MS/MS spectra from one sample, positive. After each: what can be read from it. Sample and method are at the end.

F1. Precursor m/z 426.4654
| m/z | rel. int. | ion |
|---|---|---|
| 118.122 | 2 |  |
| 272.294 | 5 | C17H38NO+ (C11H22 lost) |
| 282.315 | 8 | C19H40N+ (C9H20O lost) |
| 300.325 | 6 | C19H42NO+ (C9H18 lost) |
| 310.346 | 1 |  |
| 328.356 | 14 | C21H46NO+ (C7H14 lost) |
| 338.377 | 12 | C23H48N+ (C5H12O lost) |
| 356.388 | 100 | C23H50NO+ (C5H10 lost) |
| 370.404 | 1 |  |
What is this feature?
The ion is C28H60NO+. Eluted at 69.1 min.

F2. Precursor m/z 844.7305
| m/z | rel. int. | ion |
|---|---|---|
| 95.085 | 6 | C7H11+ |
| 97.101 | 2 | C7H13+ |
| 109.101 | 5 | C8H13+ |
| 121.101 | 4 | C9H13+ |
| 123.117 | 3 | C9H15+ |
| 125.000 | 3 |  |
| 135.116 | 4 | C10H15+ |
| 149.132 | 2 | C11H17+ |
| 184.073 | 100 |  |
| 185.076 | 5 |  |
| 237.221 | 3 | C16H29O+ |
| 521.455 | 2 | C33H61O4+ |
| 545.455 | 5 | C35H61O4+ |
| 547.471 | 10 | C35H63O4+ |
| 549.485 | 3 | C35H65O4+ |
| 573.486 | 12 | C37H65O4+ |
| 575.501 | 4 | C37H67O4+ |
| 599.502 | 4 | C39H67O4+ |
Identity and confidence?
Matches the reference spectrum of TG 50:4: C53H94O6, ion [M+NH4]+. Eluted at 69.1 min.

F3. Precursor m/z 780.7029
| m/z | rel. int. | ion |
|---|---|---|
| 95.085 | 35 | C7H11+ |
| 97.101 | 16 | C7H13+ |
| 109.101 | 30 | C8H13+ |
| 121.101 | 18 | C9H13+ |
| 123.117 | 23 | C9H15+ |
| 135.117 | 13 | C10H15+ |
| 184.073 | 37 |  |
| 211.205 | 16 | C14H27O+ |
| 285.242 | 16 | C17H33O3+ |
| 495.440 | 22 | C31H59O4+ |
| 507.440 | 48 | C32H59O4+ |
| 509.455 | 100 | C32H61O4+ |
| 521.455 | 67 | C33H61O4+ |
| 523.470 | 25 | C33H63O4+ |
| 535.470 | 82 | C34H63O4+ |
| 537.487 | 24 | C34H65O4+ |
| 549.486 | 24 | C35H65O4+ |
| 563.502 | 13 | C36H67O4+ |
What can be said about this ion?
[M+NH4]+ of TG 45:1, C48H90O6 (rule-based lipid annotation). Eluted at 69.1 min.

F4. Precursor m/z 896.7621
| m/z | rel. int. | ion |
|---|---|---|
| 93.070 | 6 | C7H9+ |
| 95.086 | 18 | C7H11+ |
| 107.085 | 5 | C8H11+ |
| 109.101 | 13 | C8H13+ |
| 121.101 | 8 | C9H13+ |
| 123.117 | 9 | C9H15+ |
| 133.101 | 5 | C10H13+ |
| 135.117 | 7 | C10H15+ |
| 137.132 | 5 | C10H17+ |
| 149.132 | 5 | C11H17+ |
| 161.132 | 6 | C12H17+ |
| 163.148 | 5 | C12H19+ |
| 175.148 | 5 | C13H19+ |
| 184.073 | 50 |  |
| 245.226 | 6 | C18H29+ |
| 263.236 | 17 | C18H31O+ |
| 337.273 | 6 | C21H37O3+ |
| 599.503 | 100 | C39H67O4+ |
Annotation?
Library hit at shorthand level: TG 54:6 | C57H98O6 | [M+NH4]+. Eluted at 69.2 min.

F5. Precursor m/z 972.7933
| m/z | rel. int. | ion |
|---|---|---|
| 91.054 | 48 | C7H7+ |
| 93.070 | 39 | C7H9+ |
| 95.085 | 59 | C7H11+ |
| 105.070 | 42 | C8H9+ |
| 107.085 | 29 | C8H11+ |
| 109.101 | 37 | C8H13+ |
| 117.070 | 34 | C9H9+ |
| 119.085 | 44 | C9H11+ |
| 121.101 | 41 | C9H13+ |
| 131.085 | 53 | C10H11+ |
| 133.101 | 41 | C10H13+ |
| 135.117 | 28 | C10H15+ |
| 145.101 | 41 | C11H13+ |
| 159.117 | 31 | C12H15+ |
| 173.132 | 25 | C13H17+ |
| 184.073 | 61 |  |
| 201.163 | 28 | C15H21+ |
| 625.518 | 100 | C41H69O4+ |
Best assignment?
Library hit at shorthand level: TG 60:10 | C63H102O6 | [M+NH4]+. Eluted at 69.5 min.

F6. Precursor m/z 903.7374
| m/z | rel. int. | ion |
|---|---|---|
| 95.085 | 2 | C7H11+ |
| 109.101 | 1 | C8H13+ |
| 135.117 | 1 | C10H15+ |
| 184.073 | 1 |  |
| 263.237 | 1 |  |
| 265.252 | 1 |  |
| 303.229 | 1 |  |
| 552.505 | 1 |  |
| 599.503 | 9 |  |
| 601.518 | 14 |  |
| 602.522 | 1 |  |
| 621.484 | 13 |  |
| 622.485 | 1 |  |
| 623.500 | 19 |  |
| 624.505 | 2 |  |
| 646.487 | 2 |  |
| 647.493 | 1 |  |
| 903.739 | 100 | precursor |
Annotation?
C57H100NaO6+; most likely C57H100O6 as [M+Na]+. No structure assigned. Class: Glycerolipids. Eluted at 70.0 min.

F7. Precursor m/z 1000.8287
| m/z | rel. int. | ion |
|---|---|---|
| 91.054 | 50 | C7H7+ |
| 93.070 | 45 | C7H9+ |
| 95.085 | 74 | C7H11+ |
| 105.070 | 41 | C8H9+ |
| 107.085 | 38 | C8H11+ |
| 109.101 | 46 | C8H13+ |
| 117.070 | 42 | C9H9+ |
| 119.085 | 49 | C9H11+ |
| 121.101 | 46 | C9H13+ |
| 131.085 | 66 | C10H11+ |
| 133.101 | 47 | C10H13+ |
| 135.116 | 38 | C10H15+ |
| 145.101 | 43 | C11H13+ |
| 159.117 | 43 | C12H15+ |
| 184.073 | 96 |  |
| 201.163 | 31 | C15H21+ |
| 313.251 | 27 | C22H33O+ |
| 653.548 | 100 | C43H73O4+ |
Which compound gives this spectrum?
[M+NH4]+ of TG 62:10, C65H106O6 (rule-based lipid annotation). Eluted at 70.3 min.

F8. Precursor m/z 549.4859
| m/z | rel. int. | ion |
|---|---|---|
| 93.070 | 2 | C7H9+ |
| 95.086 | 22 | C7H11+ |
| 97.101 | 11 | C7H13+ |
| 107.085 | 2 | C8H11+ |
| 109.101 | 15 | C8H13+ |
| 111.117 | 6 | C8H15+ |
| 121.101 | 9 | C9H13+ |
| 123.117 | 11 | C9H15+ |
| 135.117 | 10 | C10H15+ |
| 149.132 | 4 | C11H17+ |
| 151.148 | 2 | C11H19+ |
| 211.205 | 5 | C14H27O+ |
| 219.210 | 4 | C16H27+ |
| 237.221 | 9 | C16H29O+ |
| 239.237 | 7 | C16H31O+ |
| 247.242 | 2 | C18H31+ |
| 265.252 | 4 | C18H33O+ |
| 549.486 | 100 | precursor |
Identity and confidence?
The ion is C35H65O4+. Eluted at 70.4 min.

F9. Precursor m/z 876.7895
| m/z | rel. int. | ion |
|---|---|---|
| 95.085 | 30 | C7H11+ |
| 97.101 | 14 | C7H13+ |
| 109.101 | 22 | C8H13+ |
| 121.101 | 17 | C9H13+ |
| 123.117 | 14 | C9H15+ |
| 135.117 | 15 | C10H15+ |
| 184.073 | 12 |  |
| 265.252 | 17 | C18H33O+ |
| 266.255 | 14 |  |
| 575.502 | 25 | C37H67O4+ |
| 576.505 | 86 |  |
| 577.509 | 100 |  |
| 578.520 | 36 |  |
| 579.524 | 39 |  |
| 602.521 | 34 |  |
| 603.525 | 50 |  |
| 604.536 | 30 |  |
| 605.540 | 41 |  |
Annotation?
The ion is C55H106NO6+. Class: Glycerolipids. Eluted at 70.5 min.

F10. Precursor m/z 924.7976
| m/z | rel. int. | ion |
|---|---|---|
| 91.054 | 25 | C7H7+ |
| 93.070 | 21 | C7H9+ |
| 95.085 | 56 | C7H11+ |
| 109.101 | 41 | C8H13+ |
| 119.085 | 26 | C9H11+ |
| 121.101 | 32 | C9H13+ |
| 123.117 | 22 | C9H15+ |
| 131.085 | 28 | C10H11+ |
| 133.101 | 23 | C10H13+ |
| 135.117 | 27 | C10H15+ |
| 145.101 | 22 | C11H13+ |
| 201.163 | 25 | C15H21+ |
| 339.289 | 21 | C21H39O3+ |
| 577.518 | 100 | C37H69O4+ |
| 603.534 | 26 | C39H71O4+ |
| 605.548 | 23 | C39H73O4+ |
| 625.518 | 57 | C41H69O4+ |
| 651.533 | 55 | C43H71O4+ |
What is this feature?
Level 3: TG 56:6 | C59H102O6 | [M+NH4]+. Eluted at 70.6 min.

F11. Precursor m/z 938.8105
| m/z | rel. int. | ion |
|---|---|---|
| 93.070 | 20 | C7H9+ |
| 95.085 | 60 | C7H11+ |
| 97.101 | 25 | C7H13+ |
| 109.101 | 37 | C8H13+ |
| 119.085 | 21 | C9H11+ |
| 121.101 | 33 | C9H13+ |
| 123.117 | 23 | C9H15+ |
| 131.085 | 25 | C10H11+ |
| 133.101 | 18 | C10H13+ |
| 135.116 | 27 | C10H15+ |
| 145.101 | 19 | C11H13+ |
| 201.163 | 21 | C15H21+ |
| 313.251 | 29 | C22H33O+ |
| 591.533 | 100 | C38H71O4+ |
| 639.532 | 38 | C42H71O4+ |
| 651.533 | 35 | C43H71O4+ |
| 653.548 | 21 | C43H73O4+ |
| 665.549 | 20 | C44H73O4+ |
Identity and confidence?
triacylglycerol; TG 57:6; C60H104O6; [M+NH4]+. Eluted at 70.8 min.

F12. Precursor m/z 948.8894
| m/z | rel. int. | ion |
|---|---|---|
| 95.086 | 17 | C7H11+ |
| 97.101 | 9 | C7H13+ |
| 109.101 | 15 | C8H13+ |
| 111.117 | 8 | C8H15+ |
| 123.117 | 8 | C9H15+ |
| 184.073 | 100 |  |
| 204.101 | 7 | C12H14NO2+ |
| 220.132 | 6 | C13H18NO2+ |
| 311.294 | 10 | C20H39O2+ |
| 564.642 | 16 | C39H82N+ |
| 592.537 | 5 |  |
| 593.547 | 16 | C38H73O4+ |
| 633.581 | 35 | C41H77O4+ |
| 647.595 | 45 | C42H79O4+ |
| 648.599 | 7 |  |
| 649.608 | 21 | C42H81O4+ |
| 675.626 | 23 | C44H83O4+ |
| 689.633 | 6 |  |
Which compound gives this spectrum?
Level 3: TG 57:1 | C60H114O6 | [M+NH4]+. Only the total of carbons and double bonds is known. Eluted at 72.7 min.

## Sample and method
Species: Homo sapiens
MS platform: LTQ Orbitrap Velos
Preparation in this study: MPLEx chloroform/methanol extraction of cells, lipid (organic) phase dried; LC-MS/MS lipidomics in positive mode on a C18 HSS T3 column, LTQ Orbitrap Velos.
Run details: method: lipidomics LC-MS/MS, HSST3 column, positive mode; treatment: mock infection (control); material: primary lung fibroblasts; time: 24 h
Dataset: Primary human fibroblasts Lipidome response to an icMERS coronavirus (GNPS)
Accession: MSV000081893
